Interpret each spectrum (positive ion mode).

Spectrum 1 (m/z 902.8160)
57.070,8 "C4H9+";
67.054,13 "C5H7+";
69.070,14 "C5H9+";
81.070,20 "C6H9+";
83.085,16 "C6H11+";
95.085,25 "C7H11+";
97.101,12 "C7H13+";
109.101,18 "C8H13+";
111.117,11 "C8H15+";
121.101,9 "C9H13+";
123.117,9 "C9H15+";
135.116,12 "C10H15+";
247.241,7 "C18H31+";
265.252,17 "C18H33O+";
601.518,12 "C39H69O4+";
603.533,100 "C39H71O4+";
604.534,6;
605.547,15 "C39H73O4+"
Annotation: Lipid: TG 54:3 (C57H104O6, [M+NH4]+). RT = 26.9 min Energy setting: 27.5.

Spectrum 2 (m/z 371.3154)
55.055,3 "C4H7+";
57.070,15 "C4H9+";
71.086,25 "C5H11+";
83.049,2;
101.060,30 "C5H9O2+";
111.044,35 "C6H7O2+";
113.132,1;
129.054,100 "C6H9O3+";
147.065,90 "C6H11O4+";
171.101,1
Annotation: Level 2: Di(2-ethylhexyl) adipate | C22H42O4 | [M+H]+ | CCCCC(CC)COC(=O)CCCCC(=O)OCC(CC)CCCC. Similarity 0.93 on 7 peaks. RT = 26.9 min Energy setting: 27.5.

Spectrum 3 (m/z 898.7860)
57.070,7 "C4H9+";
67.054,29 "C5H7+";
69.070,15 "C5H9+";
81.070,39 "C6H9+";
83.085,14 "C6H11+";
93.070,13 "C7H9+";
95.086,44 "C7H11+";
97.101,11 "C7H13+";
109.101,36 "C8H13+";
121.101,14 "C9H13+";
123.117,25 "C9H15+";
135.117,8 "C10H15+";
137.132,9 "C10H17+";
149.133,11 "C11H17+";
557.528,8 "C38H69O2+";
599.506,63;
601.517,100 "C39H69O4+";
742.613,7
Annotation: C57H104NO6+; most likely C57H100O6 as [M+NH4]+. No structure assigned. Class: Glycerolipids. RT = 26.9 min Energy setting: 27.5.

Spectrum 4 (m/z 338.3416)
57.070,44 "C4H9+";
69.070,57 "C5H9+";
71.086,24 "C5H11+";
80.049,21 "C5H6N+";
81.070,60 "C6H9+";
83.085,83 "C6H11+";
90.977,40;
95.085,51 "C7H11+";
97.101,70 "C7H13+";
107.967,65;
111.117,54 "C8H15+";
128.107,40 "C7H14NO+";
135.117,23 "C10H15+";
142.123,20 "C8H16NO+";
149.132,41 "C11H17+";
303.304,51 "C22H39+ (H2O + NH3 lost)";
321.315,62 "C22H41O+ (NH3 lost)";
338.341,100 "precursor"
Annotation: [M+H]+ of FA 22:1 amide, C22H43NO. RT = 26.9 min Energy setting: 27.5.

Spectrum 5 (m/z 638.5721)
57.070,9 "C4H9+";
67.055,10 "C5H7+";
69.070,10 "C5H9+";
71.086,10 "C5H11+";
81.070,28 "C6H9+";
83.086,10 "C6H11+";
88.112,13;
95.085,35 "C7H11+";
97.101,11 "C7H13+";
102.128,100;
109.101,13 "C8H13+";
111.116,7 "C8H15+";
263.237,7 "C18H31O+";
337.272,45;
339.288,78 "C21H39O3+";
341.305,67 "C21H41O3+";
407.291,7;
603.534,88 "C39H71O4+ (H2O + NH3 lost)"
Annotation: Ion formula C39H76NO5+; adduct and structure open. Class: Glycerolipids. RT = 26.9 min Energy setting: 27.5.

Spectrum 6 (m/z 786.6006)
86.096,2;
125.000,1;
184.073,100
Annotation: Ion formula C44H85NO8P+; adduct and structure open. RT = 26.9 min Energy setting: 27.5.

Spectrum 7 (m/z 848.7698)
57.070,17 "C4H9+";
67.054,16 "C5H7+";
71.086,25 "C5H11+";
81.070,28 "C6H9+";
83.085,21 "C6H11+";
85.101,18 "C6H13+";
95.086,37 "C7H11+";
97.101,21 "C7H13+";
109.101,21 "C8H13+";
121.101,18 "C9H13+";
123.117,21 "C9H15+";
135.117,14 "C10H15+";
239.236,16 "C16H31O+";
549.486,38 "C35H65O4+";
551.503,36 "C35H67O4+";
575.502,100 "C37H67O4+";
577.520,36 "C37H69O4+";
603.532,15 "C39H71O4+"
Annotation: Level 3: TG 50:2 | C53H98O6 | [M+NH4]+. RT = 27.0 min Energy setting: 27.5.

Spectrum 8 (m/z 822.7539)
57.070,19 "C4H9+";
67.054,10 "C5H7+";
69.070,12 "C5H9+";
71.086,33 "C5H11+";
83.086,34 "C6H11+";
85.101,11 "C6H13+";
95.085,11 "C7H11+";
97.101,15 "C7H13+";
102.128,32;
109.101,11 "C8H13+";
237.221,11 "C16H29O+";
313.274,12 "C19H37O3+";
339.219,10;
359.241,10 "C19H35O6+";
523.473,21 "C33H63O4+";
549.488,100 "C35H65O4+";
551.502,43 "C35H67O4+";
577.511,33
Annotation: Ion formula C51H100NO6+; adduct and structure open. Class: Glycerolipids. RT = 27.0 min Energy setting: 27.5.

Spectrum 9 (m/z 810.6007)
57.070,1;
65.930,1;
71.085,2;
86.096,6 "C5H12N+";
87.044,1;
88.112,2;
98.036,1;
184.073,100;
374.772,2;
523.473,3;
532.522,2;
537.487,8 "C34H65O4+";
551.502,3;
565.514,2;
800.156,2
Annotation: Level 3: PC 38:4 | C46H84NO8P | [M+H]+. RT = 27.0 min Energy setting: 27.5.

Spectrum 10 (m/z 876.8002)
57.070,13 "C4H9+";
67.054,12 "C5H7+";
69.070,14 "C5H9+";
71.086,12 "C5H11+";
81.070,18 "C6H9+";
83.085,19 "C6H11+";
85.101,9 "C6H13+";
95.085,27 "C7H11+";
97.101,15 "C7H13+";
109.101,16 "C8H13+";
121.101,12 "C9H13+";
123.117,9 "C9H15+";
135.117,10 "C10H15+";
265.252,19 "C18H33O+";
575.501,9 "C37H67O4+";
577.518,100 "C37H69O4+";
579.532,9 "C37H71O4+";
603.533,51 "C39H71O4+"
Annotation: Lipid: TG 52:2 (C55H102O6, [M+NH4]+). RT = 27.0 min Energy setting: 27.5.

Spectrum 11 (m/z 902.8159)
67.054,13 "C5H7+";
69.070,13 "C5H9+";
81.070,25 "C6H9+";
83.085,19 "C6H11+";
95.085,25 "C7H11+";
97.101,13 "C7H13+";
109.101,17 "C8H13+";
111.117,7 "C8H15+";
121.101,14 "C9H13+";
123.117,8 "C9H15+";
135.117,15 "C10H15+";
149.132,8 "C11H17+";
265.252,18 "C18H33O+";
601.518,17 "C39H69O4+";
602.521,8;
603.533,100 "C39H71O4+";
604.538,9;
605.549,14 "C39H73O4+"
Annotation: [M+NH4]+ of TG 54:3, C57H104O6 (rule-based lipid annotation). Sum composition; the individual chains are not resolved. RT = 27.1 min Energy setting: 27.5.

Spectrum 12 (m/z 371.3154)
55.055,2 "C4H7+";
57.070,16 "C4H9+";
71.086,25 "C5H11+";
83.049,3;
101.060,30 "C5H9O2+";
111.044,35 "C6H7O2+";
113.132,1;
129.054,100 "C6H9O3+";
147.065,97 "C6H11O4+";
171.101,2
Annotation: [M+H]+, C22H42O4, CCCCC(CC)COC(=O)CCCCC(=O)OCC(CC)CCCC, Di(2-ethylhexyl) adipate [level 2]. Compound class: Fatty Acyls. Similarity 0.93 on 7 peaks. RT = 27.1 min Energy setting: 27.5.

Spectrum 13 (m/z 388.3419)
57.070,12 "C4H9+";
71.086,19 "C5H11+";
88.112,3;
89.060,5;
101.060,17 "C5H9O2+";
102.128,3;
111.044,21 "C6H7O2+";
113.132,3;
129.054,93 "C6H9O3+";
133.086,4;
147.065,100 "C6H11O4+";
171.101,1;
241.179,3
Annotation: Ion formula C22H46NO4+; adduct and structure open. Class: Fatty Acyls. RT = 27.1 min Energy setting: 27.5.

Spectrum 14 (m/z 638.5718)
57.070,10 "C4H9+";
67.054,9 "C5H7+";
69.070,13 "C5H9+";
81.070,26 "C6H9+";
83.085,7 "C6H11+";
88.112,11;
95.085,29 "C7H11+";
97.101,9 "C7H13+";
102.128,100;
109.101,13 "C8H13+";
111.116,8 "C8H15+";
121.101,9 "C9H13+";
263.237,7 "C18H31O+";
337.273,58 "C21H37O3+";
339.289,65 "C21H39O3+";
341.303,96;
551.073,8;
603.532,84 "C39H71O4+ (H2O + NH3 lost)"
Annotation: Ion formula C39H76NO5+; adduct and structure open. Class: Glycerolipids. RT = 27.1 min Energy setting: 27.5.

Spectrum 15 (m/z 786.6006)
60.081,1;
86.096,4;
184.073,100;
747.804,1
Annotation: Ion formula C44H85NO8P+; adduct and structure open. Class: Glycerophospholipids. RT = 27.1 min Energy setting: 27.5.

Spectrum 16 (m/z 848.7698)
57.070,9 "C4H9+";
67.054,7 "C5H7+";
69.070,9 "C5H9+";
71.086,22 "C5H11+";
81.070,27 "C6H9+";
83.085,20 "C6H11+";
85.101,15 "C6H13+";
95.085,50 "C7H11+";
97.101,16 "C7H13+";
109.101,27 "C8H13+";
123.117,13 "C9H15+";
135.117,17 "C10H15+";
239.236,23 "C16H31O+";
265.253,7 "C18H33O+";
549.487,59 "C35H65O4+";
551.501,53 "C35H67O4+";
575.502,100 "C37H67O4+";
577.517,32 "C37H69O4+"
Annotation: Lipid: TG 50:2 (C53H98O6, [M+NH4]+). RT = 27.1 min Energy setting: 27.5.

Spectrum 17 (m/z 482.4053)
71.086,7 "C5H11+";
82.044,4;
85.101,5 "C6H13+";
88.113,4;
89.060,100;
90.977,6;
102.128,11;
107.967,7;
124.969,4;
133.086,73;
147.981,5;
177.112,30;
253.249,5;
281.210,5;
283.175,31 "C12H27O7+";
304.701,5;
358.431,4;
384.413,5
Annotation: C25H56NO7+; most likely C25H52O7 as [M+NH4]+. No structure assigned. Class: Organooxygen compounds. RT = 27.1 min Energy setting: 27.5.
Ranked candidates for C25H52O7 [M+NH4]+: 0.28 CCCCCCCCCCCCCOCCOCCOCCOCCOCCOCCO; 0.06 CCCCCCCCCCCC(C)OCCOCCOCCOCCOCCOCCO (in silico); 0.66 none of these

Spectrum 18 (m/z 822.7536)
57.070,11 "C4H9+";
69.070,9 "C5H9+";
71.086,10 "C5H11+";
81.070,13 "C6H9+";
83.085,14 "C6H11+";
85.101,10 "C6H13+";
95.085,29 "C7H11+";
97.101,11 "C7H13+";
109.101,32 "C8H13+";
121.101,13 "C9H13+";
137.132,13 "C10H17+";
222.937,8;
239.238,9;
523.472,34 "C33H63O4+";
549.487,100 "C35H65O4+";
551.499,43;
577.522,16;
630.969,9
Annotation: Level 3: TG 48:1 | C51H96O6 | [M+NH4]+. RT = 27.2 min Energy setting: 27.5.

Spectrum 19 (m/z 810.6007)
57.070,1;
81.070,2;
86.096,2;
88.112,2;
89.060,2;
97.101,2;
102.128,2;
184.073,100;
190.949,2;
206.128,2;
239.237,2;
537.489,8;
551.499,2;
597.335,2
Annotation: [M+H]+ of PC 38:4, C46H84NO8P (rule-based lipid annotation). RT = 27.2 min Energy setting: 27.5.

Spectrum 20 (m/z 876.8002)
57.070,15 "C4H9+";
67.054,12 "C5H7+";
69.070,16 "C5H9+";
71.086,17 "C5H11+";
81.070,23 "C6H9+";
83.085,23 "C6H11+";
95.085,36 "C7H11+";
97.101,17 "C7H13+";
109.101,20 "C8H13+";
111.117,11 "C8H15+";
121.101,13 "C9H13+";
123.117,12 "C9H15+";
135.117,11 "C10H15+";
239.237,10 "C16H31O+";
265.252,18 "C18H33O+";
575.501,10 "C37H67O4+";
577.518,100 "C37H69O4+";
603.533,52 "C39H71O4+"
Annotation: Level 3: TG 52:2 | C55H102O6 | [M+NH4]+. RT = 27.2 min Energy setting: 27.5.

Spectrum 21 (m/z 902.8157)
67.054,11 "C5H7+";
69.070,15 "C5H9+";
81.070,21 "C6H9+";
83.085,18 "C6H11+";
95.086,28 "C7H11+";
97.101,15 "C7H13+";
109.101,16 "C8H13+";
111.117,8 "C8H15+";
121.101,14 "C9H13+";
123.116,8 "C9H15+";
135.117,14 "C10H15+";
149.133,9 "C11H17+";
247.241,6 "C18H31+";
265.252,21 "C18H33O+";
601.518,12 "C39H69O4+";
603.533,100 "C39H71O4+";
604.536,6;
605.549,13 "C39H73O4+"
Annotation: Level 3: TG 54:3 | C57H104O6 | [M+NH4]+. RT = 27.2 min Energy setting: 27.5.

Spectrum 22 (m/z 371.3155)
55.055,2 "C4H7+";
57.070,17 "C4H9+";
71.086,25 "C5H11+";
83.049,3;
101.060,31 "C5H9O2+";
111.044,34 "C6H7O2+";
113.132,2;
129.054,100 "C6H9O3+";
147.065,95 "C6H11O4+";
171.101,1
Annotation: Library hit: Di(2-ethylhexyl) adipate; C22H42O4; [M+H]+; CCCCC(CC)COC(=O)CCCCC(=O)OCC(CC)CCCC. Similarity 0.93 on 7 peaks. RT = 27.2 min Energy setting: 27.5.

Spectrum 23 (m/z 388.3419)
57.070,14 "C4H9+";
71.086,20 "C5H11+";
88.112,4;
89.059,6;
101.060,16 "C5H9O2+";
102.128,4;
111.044,23 "C6H7O2+";
113.132,1;
129.054,89 "C6H9O3+";
133.085,5;
147.065,100 "C6H11O4+";
241.180,3;
259.189,3
Annotation: Ion formula C22H46NO4+; adduct and structure open. Class: Fatty Acyls. RT = 27.3 min Energy setting: 27.5.

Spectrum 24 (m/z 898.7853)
57.070,9 "C4H9+";
67.054,15 "C5H7+";
69.070,11 "C5H9+";
81.070,58 "C6H9+";
83.085,10 "C6H11+";
93.070,9 "C7H9+";
95.085,50 "C7H11+";
97.101,27 "C7H13+";
107.085,10 "C8H11+";
109.101,37 "C8H13+";
111.117,10 "C8H15+";
121.101,34 "C9H13+";
123.117,11 "C9H15+";
252.281,9;
263.238,12;
599.499,52;
601.518,100 "C39H69O4+";
647.518,9
Annotation: C57H104NO6+; most likely C57H100O6 as [M+NH4]+. No structure assigned. Class: Glycerolipids. RT = 27.3 min Energy setting: 27.5.

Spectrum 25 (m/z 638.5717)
57.070,11 "C4H9+";
67.054,9 "C5H7+";
71.086,9 "C5H11+";
81.070,25 "C6H9+";
83.085,12 "C6H11+";
88.112,13;
89.060,10;
95.086,27 "C7H11+";
97.102,10 "C7H13+";
102.128,100;
109.101,12 "C8H13+";
123.117,7 "C9H15+";
265.252,7 "C18H33O+";
301.184,7;
337.273,56 "C21H37O3+";
339.287,64;
341.304,68 "C21H41O3+";
603.533,69 "C39H71O4+ (H2O + NH3 lost)"
Annotation: Ion formula C39H76NO5+; adduct and structure open. Class: Glycerolipids. RT = 27.3 min Energy setting: 27.5.

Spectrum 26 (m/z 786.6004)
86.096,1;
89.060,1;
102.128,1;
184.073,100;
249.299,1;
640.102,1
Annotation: Lipid: PC 36:2 (C44H84NO8P, [M+H]+). RT = 27.3 min Energy setting: 27.5.

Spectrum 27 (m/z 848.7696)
57.070,19 "C4H9+";
67.054,10 "C5H7+";
69.070,8 "C5H9+";
71.085,30 "C5H11+";
81.070,26 "C6H9+";
83.085,21 "C6H11+";
85.101,22 "C6H13+";
95.085,44 "C7H11+";
97.101,22 "C7H13+";
109.101,28 "C8H13+";
121.101,8 "C9H13+";
123.117,21 "C9H15+";
135.117,8 "C10H15+";
239.236,19 "C16H31O+";
549.487,50 "C35H65O4+";
551.502,47 "C35H67O4+";
575.501,100 "C37H67O4+";
577.520,49 "C37H69O4+"
Annotation: [M+NH4]+ of TG 50:2, C53H98O6 (rule-based lipid annotation). Sum composition; the individual chains are not resolved. RT = 27.3 min Energy setting: 27.5.

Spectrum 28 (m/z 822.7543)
57.070,43 "C4H9+";
71.086,25 "C5H11+";
81.070,15 "C6H9+";
83.085,26 "C6H11+";
88.112,14;
95.085,53 "C7H11+";
97.101,16 "C7H13+";
102.127,48;
109.101,19 "C8H13+";
123.117,18 "C9H15+";
313.273,14 "C19H37O3+";
334.092,15;
479.686,14;
523.472,46 "C33H63O4+";
549.486,100 "C35H65O4+";
551.508,41;
577.523,16;
594.325,15
Annotation: Ion formula C51H100NO6+; adduct and structure open. Class: Glycerolipids. RT = 27.3 min Energy setting: 27.5.

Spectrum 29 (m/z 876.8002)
57.070,17 "C4H9+";
67.054,9 "C5H7+";
69.070,12 "C5H9+";
71.086,14 "C5H11+";
81.070,19 "C6H9+";
83.086,21 "C6H11+";
85.101,9 "C6H13+";
95.085,27 "C7H11+";
97.101,15 "C7H13+";
109.101,17 "C8H13+";
111.117,9 "C8H15+";
121.101,10 "C9H13+";
123.117,11 "C9H15+";
135.117,9 "C10H15+";
247.242,8 "C18H31+";
265.252,17 "C18H33O+";
577.518,100 "C37H69O4+";
603.533,55 "C39H71O4+"
Annotation: Lipid: TG 52:2 (C55H102O6, [M+NH4]+). RT = 27.4 min Energy setting: 27.5.

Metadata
Acquired on: Thermo Q Exactive Orbitrap
Study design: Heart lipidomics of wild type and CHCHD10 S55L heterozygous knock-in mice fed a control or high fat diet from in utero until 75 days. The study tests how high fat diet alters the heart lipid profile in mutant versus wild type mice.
Run details: method: positive mode; run type: pooled QC; genotype: CHCHD10 S55L Het; treatment: High Fat Diet; sample source: Heart
Study: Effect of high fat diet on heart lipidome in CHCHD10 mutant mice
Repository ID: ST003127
